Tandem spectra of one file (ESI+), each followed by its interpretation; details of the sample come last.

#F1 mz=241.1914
109.065  76 = C7H9O+
109.102  41 = C8H13+
137.096  427 = C9H13O+
154.123  999 = C9H16NO+ (loss of C4H9NO)
196.133  834 = C11H18NO2+ (loss of C2H7N)
Interpretation: The ion is C13H25N2O2+. Eluted at 145 s.

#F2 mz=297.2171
178.123  51 = C11H16NO+
195.149  999 = C11H19N2O+
232.928  136
279.206  404 = C16H27N2O2+ (loss of H2O)
297.217  93 = C16H29N2O3+ precursor
Interpretation: Ion C16H29N2O3+, likely [M+H]+ of C16H28N2O3; structure open. Eluted at 231 s.

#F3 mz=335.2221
81.939  43
89.060  416
93.070  50 = C7H9+
95.086  70 = C7H11+
109.101  100 = C8H13+
119.085  92 = C9H11+
121.101  45 = C9H13+
139.111  51 = C9H15O+
145.101  71 = C11H13+
185.793  59
199.149  110 = C15H19+
201.164  999 = C15H21+
247.169  63 = C16H23O2+ (loss of C4H8O2)
271.205  218 = C19H27O+ (loss of CH2O2 + H2O)
317.958  55
335.220  73 = C20H31O4+ precursor
Interpretation: Ion C20H31O4+, likely [M+H]+ of C20H30O4; structure open. Eluted at 283 s.
Possible structures for C20H30O4 [M+H]+ (probability): 8% CC(C)C1(O)C=C2C(=O)CC3C(C)(C(=O)O)CCCC3(C)C2CC1; 4% CC1(C(=O)O)CCCC2(C)C3CC4OC(C)(C)C4(O)C=C3CCC12; 88% not listed

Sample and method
MS platform: Q-Exactive
Run type: blank
Title: Corn Time Laps II
Accession: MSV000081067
